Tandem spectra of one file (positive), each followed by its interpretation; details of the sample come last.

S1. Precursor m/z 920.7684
strong (>30%): 903.7446 [C59H99O6+ (NH3 lost)] 601.4957 [C42H65O2+] 599.4988 575.4808 [C40H63O2+]
medium (5-30%): 920.7547 885.7728 649.5264 647.4943 625.5255 623.4819 621.4705 597.4390 573.4663 [C40H61O2+] 339.2547
weak (<5%): 637.5435 603.5170 337.2133 317.2444 313.2761 311.2813 287.2070 267.2606
Call: Ion formula C59H102NO6+; adduct and structure open. Likely class: Glycerolipids. Observed at 26.9 min.

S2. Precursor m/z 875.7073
strong (>30%): 875.7097 [C55H96NaO6+ precursor]
medium (5-30%): 619.4705 [C39H64NaO4+] 597.4868 595.4702 575.5034 573.4879
weak (<5%): 621.4854 601.5165 599.5038 [C39H67O4+] 593.4540 571.4720 301.2141 [C18H30NaO2+] 263.2374 [C18H31O+] 135.1168 [C10H15+] 123.1166 121.1013 [C9H13+] 109.1010 [C8H13+] 95.0852 [C7H11+]
Call: Ion C55H96NaO6+, likely [M+Na]+ of C55H96O6; structure open. Likely class: Glycerolipids. Observed at 27.0 min.

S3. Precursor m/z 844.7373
strong (>30%): 575.5029 [C37H67O4+] 573.4872 [C37H65O4+] 571.4719 [C37H63O4+] 551.5034 [C35H67O4+] 549.4880 [C35H65O4+] 547.4726 [C35H63O4+] 523.4722 [C33H63O4+] 313.2737 [C19H37O3+] 135.1168 [C10H15+] 121.1011 [C9H13+] 109.1010 [C8H13+] 95.0853 [C7H11+]
medium (5-30%): 599.5039 [C39H67O4+] 545.4565 [C35H61O4+] 243.2110 [C18H27+] 239.2370 [C16H31O+] 161.1327 [C12H17+] 123.1167 [C9H15+] 119.0854 [C9H11+] 107.0854 [C8H11+] 97.1009 [C7H13+] 93.0695 [C7H9+]
Call: [M+NH4]+ of TG 50:4, C53H94O6 (rule-based lipid annotation). Sum composition; the individual chains are not resolved. Observed at 27.0 min.

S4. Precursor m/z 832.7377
strong (>30%): 575.5033 [C37H67O4+] 573.4879 [C37H65O4+] 561.4873 [C36H65O4+] 559.4719 [C36H63O4+] 547.4726 [C35H63O4+] 537.4880 [C34H65O4+] 535.4724 [C34H63O4+] 109.1010 [C8H13+] 95.0852 [C7H11+]
medium (5-30%): 587.5032 [C38H67O4+] 549.4887 [C35H65O4+] 533.4558 [C34H61O4+] 311.2574 [C19H35O3+] 263.2366 [C18H31O+] 237.2214 [C16H29O+] 149.1325 [C11H17+] 137.1326 [C10H17+] 135.1168 [C10H15+] 123.1167 [C9H15+] 121.1012 [C9H13+] 97.1008 [C7H13+] 93.0695 [C7H9+]
Call: Level 3: TG 49:3 | C52H94O6 | [M+NH4]+. Observed at 27.1 min.

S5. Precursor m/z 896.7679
strong (>30%): 879.7829 575.5427 [C41H69N+•]
medium (5-30%): 623.5295 [C41H69NO3+•] 601.5558 [C40H73O3+] 599.5466 597.4992
weak (<5%): 861.7676 625.5375 [C38H73O6+] 603.5330 577.5824 573.5486 549.4984 339.3254 337.3098 313.2853 287.2287 269.2177
Call: Ion formula C57H102NO6+; adduct and structure open. Likely class: Glycerolipids. Observed at 27.1 min.

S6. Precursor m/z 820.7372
strong (>30%): 575.5027 [C37H67O4+] 549.4877 [C35H65O4+] 547.4722 [C35H63O4+] 521.4560 [C33H61O4+]
medium (5-30%): 603.5351 [C39H71O4+] 577.5191 [C37H69O4+] 265.2525 [C18H33O+] 237.2211 [C16H29O+] 219.2102 [C16H27+] 137.1325 [C10H17+] 135.1168 [C10H15+] 123.1167 [C9H15+] 121.1011 [C9H13+] 111.1166 [C8H15+] 109.1010 [C8H13+] 97.1009 [C7H13+] 95.0852 [C7H11+]
weak (<5%): 311.2573 247.2422 [C18H31+] 239.2367 211.2055 [C14H27O+] 149.1324 [C11H17+]
Call: [M+NH4]+ of TG 48:2, C51H94O6 (rule-based lipid annotation). Sum composition; the individual chains are not resolved. Observed at 27.1 min.

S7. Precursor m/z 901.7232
strong (>30%): 901.7250 [C57H98NaO6+ precursor]
medium (5-30%): 645.4847 [C41H66NaO4+] 623.5032 621.4848 597.4856 575.5030
weak (<5%): 647.5052 [C43H67O4+] 625.5168 619.4691 599.5024 577.5187 339.2886 [C21H39O3+] 337.2732 [C21H37O3+] 327.2293 [C20H32NaO2+] 325.2140 [C20H30NaO2+] 313.2733 [C19H37O3+] 239.2365 [C16H31O+] 203.1796 [C15H23+] 133.1010 [C10H13+] 123.1171 [C9H15+] 109.1009 [C8H13+] 95.0851 [C7H11+]
Call: Ion C57H98NaO6+, likely [M+Na]+ of C57H98O6; structure open. Likely class: Glycerolipids. Observed at 27.2 min.

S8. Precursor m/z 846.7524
strong (>30%): 601.5186 [C39H69O4+] 575.5029 [C37H67O4+] 573.4874 [C37H65O4+] 549.4877 [C35H65O4+] 547.4724 [C35H63O4+]
medium (5-30%): 265.2527 [C18H33O+] 263.2366 [C18H31O+] 239.2370 [C16H31O+] 237.2211 [C16H29O+] 149.1325 [C11H17+] 137.1325 [C10H17+] 135.1168 [C10H15+] 123.1166 [C9H15+] 121.1011 [C9H13+] 109.1010 [C8H13+] 97.1009 [C7H13+] 95.0853 [C7H11+]
weak (<5%): 245.2259 [C18H29+] 211.2055 [C14H27O+] 163.1480 [C12H19+] 107.0854 93.0696 [C7H9+]
Call: triacylglycerol; TG 50:3; C53H96O6; [M+NH4]+. Observed at 27.2 min.

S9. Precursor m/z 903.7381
strong (>30%): 903.7407 [C57H100NaO6+ precursor]
medium (5-30%): 623.5010 621.4853 601.5187 599.5039 [C39H67O4+]
weak (<5%): 625.5190 603.5320 303.2296 [C18H32NaO2+] 265.2532 [C18H33O+] 263.2367 [C18H31O+] 135.1167 123.1167 [C9H15+] 121.1012 109.1010 [C8H13+] 95.0853 [C7H11+]
Call: Ion C57H100NaO6+, likely [M+Na]+ of C57H100O6; structure open. Likely class: Glycerolipids. Observed at 27.3 min.

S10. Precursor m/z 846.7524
strong (>30%): 575.5025 [C37H67O4+] 573.4870 [C37H65O4+] 551.5032 [C35H67O4+] 549.4875 [C35H65O4+]
medium (5-30%): 601.5174 [C39H69O4+] 577.5191 [C37H69O4+] 547.4722 [C35H63O4+] 313.2735 [C19H37O3+] 261.2209 [C18H29O+] 243.2105 [C18H27+] 239.2366 [C16H31O+] 163.1480 [C12H19+] 149.1326 [C11H17+] 137.1323 [C10H17+] 135.1167 [C10H15+] 123.1166 [C9H15+] 121.1010 [C9H13+] 109.1009 [C8H13+] 107.0852 [C8H11+] 97.1008 [C7H13+] 95.0852 [C7H11+] 93.0694 [C7H9+]
Call: triacylglycerol; TG 50:3; C53H96O6; [M+NH4]+. Sum composition; the individual chains are not resolved. Observed at 27.4 min.

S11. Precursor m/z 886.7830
strong (>30%): 869.7802 [C56H103NO5+•] 601.5602 589.5189 [C38H69O4+] 587.5327
medium (5-30%): 851.8121 603.5449 599.5637 [C40H73NO2+•]
weak (<5%): 870.4920 771.6569 627.5688 615.5992 613.6523 591.5466 577.5305 575.5997 573.5385 339.3031
Call: Ion formula C56H104NO6+; adduct and structure open. Likely class: Glycerolipids. Observed at 27.5 min.

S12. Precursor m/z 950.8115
strong (>30%): 653.5508 [C43H73O4+] 651.5349 [C43H71O4+] 601.5190 [C39H69O4+] 135.1167 [C10H15+] 121.1011 [C9H13+] 109.1010 [C8H13+] 95.0852 [C7H11+]
medium (5-30%): 603.5341 [C39H71O4+] 575.5028 [C37H67O4+] 339.2897 [C21H39O3+] 315.2682 [C22H35O+] 265.2526 [C18H33O+] 203.1794 [C15H23+] 145.1011 [C11H13+] 133.1012 [C10H13+] 131.0854 [C10H11+] 123.1168 [C9H15+] 119.0854 [C9H11+] 107.0854 [C8H11+] 105.0697 [C8H9+] 93.0695 [C7H9+] 91.0539 [C7H7+]
Call: triacylglycerol; TG 58:7; C61H104O6; [M+NH4]+. Observed at 27.5 min.

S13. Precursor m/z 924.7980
strong (>30%): 651.5352 [C43H71O4+] 627.5352 [C41H71O4+] 625.5195 [C41H69O4+] 603.5350 [C39H71O4+] 577.5195 [C37H69O4+] 575.5038 [C37H67O4+] 339.2893 [C21H39O3+] 265.2525 [C18H33O+] 135.1168 [C10H15+] 131.0855 [C10H11+] 121.1011 [C9H13+] 119.0855 [C9H11+] 109.1010 [C8H13+] 95.0853 [C7H11+] 91.0539 [C7H7+]
medium (5-30%): 601.5185 [C39H69O4+] 313.2515 [C22H33O+] 203.1793 [C15H23+] 145.1012 [C11H13+] 133.1012 [C10H13+] 123.1168 [C9H15+] 105.0698 [C8H9+]
Call: [M+NH4]+ of TG 56:6, C59H102O6 (rule-based lipid annotation). Only the total of carbons and double bonds is known. Observed at 27.5 min.

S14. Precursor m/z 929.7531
strong (>30%): 929.7549 [C59H102NaO6+ precursor]
medium (5-30%): 673.5163 [C43H70NaO4+] 647.5002 625.5177
weak (<5%): 651.5348 649.5150 [C41H70NaO4+] 648.5066 627.5325 626.5215 623.5014 603.5350 601.5184 599.5005 597.4847 577.5189 575.5040 [C37H67O4+] 353.2447 [C22H34NaO2+] 339.2885 327.2285 [C20H32NaO2+] 265.2524 [C18H33O+] 109.1009 [C8H13+] 95.0852 [C7H11+]
Call: Best ion formula, uncertain: C59H102NaO6+. Observed at 27.6 min.

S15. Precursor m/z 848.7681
strong (>30%): 577.5182 [C37H69O4+] 575.5026 [C37H67O4+] 549.4876 [C35H65O4+]
medium (5-30%): 605.6129 603.5333 [C39H71O4+] 406.4625 265.2531 [C18H33O+] 237.2208 [C16H29O+] 135.1159 [C10H15+] 121.1008 [C9H13+] 109.1010 [C8H13+] 95.0852 [C7H11+]
weak (<5%): 816.2919 631.6251 596.8986 532.3863 465.8033 453.3134 448.8372 333.9627 279.0330 237.1557
Call: Level 3: TG 50:2 | C53H98O6 | [M+NH4]+. Observed at 27.6 min.

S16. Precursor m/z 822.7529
strong (>30%): 577.5192 [C37H69O4+] 549.4879 [C35H65O4+] 523.4721 [C33H63O4+]
medium (5-30%): 551.5036 [C35H67O4+] 265.2527 [C18H33O+] 239.2370 [C16H31O+] 211.2054 [C14H27O+] 123.1167 [C9H15+] 109.1010 [C8H13+] 97.1009 [C7H13+] 95.0853 [C7H11+]
weak (<5%): 339.2901 313.2738 247.2421 237.2212 221.2267 151.1482 149.1326 137.1324 135.1166 [C10H15+] 121.1012 111.1166 [C8H15+]
Call: [M+NH4]+ of TG 48:1, C51H96O6 (rule-based lipid annotation). Observed at 27.6 min.

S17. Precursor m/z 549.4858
strong (>30%): 549.4877 [C35H65O4+ precursor] 109.1010 [C8H13+] 95.0852 [C7H11+]
medium (5-30%): 265.2526 [C18H33O+] 239.2368 [C16H31O+] 237.2210 [C16H29O+] 219.2105 [C16H27+] 211.2055 [C14H27O+] 149.1325 [C11H17+] 137.1324 [C10H17+] 135.1167 [C10H15+] 123.1167 [C9H15+] 121.1011 [C9H13+] 111.1167 [C8H15+] 107.0853 [C8H11+] 97.1009 [C7H13+] 93.0695 [C7H9+]
weak (<5%): 247.2415 [C18H31+] 165.1636 [C12H21+] 163.1481 [C12H19+] 151.1481 [C11H19+] 111.0802 [C7H11O+]
Call: Ion C35H65O4+, likely [M+H-H2O]+ of C35H66O5; structure open. Likely class: Glycerolipids. Observed at 27.7 min.

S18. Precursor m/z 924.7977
strong (>30%): 625.5189 [C41H69O4+] 603.5344 [C39H71O4+] 577.5189 [C37H69O4+] 203.1791 [C15H23+] 121.1010 [C9H13+] 119.0854 [C9H11+] 95.0851 [C7H11+]
medium (5-30%): 651.5345 [C43H71O4+] 627.5354 [C41H71O4+] 623.5026 [C41H67O4+] 341.3046 [C21H41O3+] 339.2888 [C21H39O3+] 337.2738 [C21H37O3+] 265.2525 [C18H33O+] 147.1167 [C11H15+] 135.1167 [C10H15+] 133.1011 [C10H13+] 131.0854 [C10H11+] 123.1166 [C9H15+] 109.1009 [C8H13+] 105.0697 [C8H9+] 91.0538 [C7H7+]
Call: triacylglycerol; TG 56:6; C59H102O6; [M+NH4]+. Observed at 27.7 min.

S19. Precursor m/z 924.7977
strong (>30%): 907.7895 603.5431 577.5079 [C36H67NO4+•]
medium (5-30%): 889.7345 651.5381 627.5383 625.5287 623.4910 [C40H65NO4+•] 605.5316 [C42H69O2+] 287.1943
weak (<5%): 601.5041 551.5969 341.2356 339.2567 337.2457 313.2197 295.1805 285.2635 269.2315 203.1401
Call: Ion formula C59H106NO6+; adduct and structure open. Observed at 27.7 min.

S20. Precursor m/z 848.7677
strong (>30%): 575.5029 [C37H67O4+] 551.5034 [C35H67O4+] 549.4880 [C35H65O4+]
medium (5-30%): 603.5342 [C39H71O4+] 577.5191 [C37H69O4+] 265.2531 [C18H33O+] 263.2368 [C18H31O+] 239.2370 [C16H31O+] 123.1167 [C9H15+] 121.1011 [C9H13+] 109.1010 [C8H13+] 95.0853 [C7H11+]
weak (<5%): 313.2739 [C19H37O3+] 245.2265 237.2209 151.1482 149.1325 137.1325 [C10H17+] 135.1167 [C10H15+] 111.1168 97.1009 [C7H13+] 93.0695
Call: triacylglycerol; TG 50:2; C53H98O6; [M+NH4]+. Observed at 27.7 min.

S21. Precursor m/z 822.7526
strong (>30%): 577.5192 [C37H69O4+] 551.5033 [C35H67O4+] 549.4875 [C35H65O4+] 523.4720 [C33H63O4+]
medium (5-30%): 313.2733 [C19H37O3+] 265.2525 [C18H33O+] 239.2370 [C16H31O+] 211.2056 [C14H27O+] 123.1166 [C9H15+] 121.1011 [C9H13+] 109.1009 [C8H13+] 97.1008 [C7H13+] 95.0852 [C7H11+]
weak (<5%): 521.4554 285.2423 247.2421 237.2210 219.2103 149.1321 137.1320 [C10H17+] 135.1167 [C10H15+] 111.1166 [C8H15+]
Call: Lipid: TG 48:1 (C51H96O6, [M+NH4]+). Observed at 27.8 min.

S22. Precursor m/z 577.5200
strong (>30%): 577.5182 [C37H69O4+ precursor] 109.1010 [C8H13+] 95.0852 [C7H11+]
medium (5-30%): 265.2527 [C18H33O+] 247.2419 [C18H31+] 239.2369 [C16H31O+] 165.1636 [C12H21+] 151.1480 [C11H19+] 149.1325 [C11H17+] 137.1324 [C10H17+] 135.1167 [C10H15+] 123.1167 [C9H15+] 121.1011 [C9H13+] 111.1167 [C8H15+] 107.0853 [C8H11+] 97.1009 [C7H13+] 93.0695 [C7H9+]
weak (<5%): 264.2404 163.1481 [C12H19+] 125.1324 [C9H17+] 110.1043 96.0885
Call: Ion formula C37H69O4+; adduct and structure open. Likely class: Glycerolipids. Observed at 27.8 min.

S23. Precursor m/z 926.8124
strong (>30%): 629.5499 [C41H73O4+] 627.5349 [C41H71O4+] 603.5348 [C39H71O4+]
medium (5-30%): 653.5483 [C43H73O4+] 601.5190 [C39H69O4+] 599.5042 [C39H67O4+] 339.2892 [C21H39O3+] 289.2524 [C20H33O+] 265.2527 [C18H33O+] 263.2370 [C18H31O+] 247.2415 [C18H31+] 163.1482 [C12H19+] 149.1326 [C11H17+] 135.1168 [C10H15+] 133.1012 [C10H13+] 123.1166 [C9H15+] 121.1011 [C9H13+] 109.1010 [C8H13+] 107.0854 [C8H11+] 97.1009 [C7H13+] 95.0853 [C7H11+] 93.0696 [C7H9+]
Call: triacylglycerol; TG 56:5; C59H104O6; [M+NH4]+. Observed at 27.8 min.

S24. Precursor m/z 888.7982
strong (>30%): 603.5350 [C39H71O4+] 591.5351 [C38H71O4+] 589.5193 [C38H69O4+]
medium (5-30%): 601.5191 [C39H69O4+] 339.2893 [C21H39O3+] 265.2527 [C18H33O+] 263.2368 [C18H31O+] 251.2370 [C17H31O+] 247.2419 [C18H31+] 149.1325 [C11H17+] 135.1169 [C10H15+] 123.1168 [C9H15+] 121.1011 [C9H13+] 109.1011 [C8H13+] 97.1010 [C7H13+] 95.0853 [C7H11+]
weak (<5%): 615.5339 575.5032 [C37H67O4+] 163.1483 137.1325 [C10H17+] 111.1168 [C8H15+] 107.0855
Call: Lipid: TG 53:3 (C56H102O6, [M+NH4]+). Observed at 27.9 min.

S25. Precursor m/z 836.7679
strong (>30%): 577.5189 [C37H69O4+] 563.5029 [C36H67O4+] 537.4875 [C34H65O4+]
medium (5-30%): 591.5346 [C38H71O4+] 565.5181 [C36H69O4+] 551.5035 [C35H67O4+] 549.4880 [C35H65O4+] 265.2525 [C18H33O+] 239.2368 [C16H31O+] 225.2213 [C15H29O+] 137.1323 [C10H17+] 135.1168 [C10H15+] 123.1167 [C9H15+] 111.1166 [C8H15+] 109.1009 [C8H13+] 97.1009 [C7H13+] 95.0852 [C7H11+]
weak (<5%): 313.2737 251.2366 247.2407 151.1483 121.1010 [C9H13+]
Call: Lipid: TG 49:1 (C52H98O6, [M+NH4]+). Observed at 27.9 min.

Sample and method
MS platform: LTQ Velos ETD
This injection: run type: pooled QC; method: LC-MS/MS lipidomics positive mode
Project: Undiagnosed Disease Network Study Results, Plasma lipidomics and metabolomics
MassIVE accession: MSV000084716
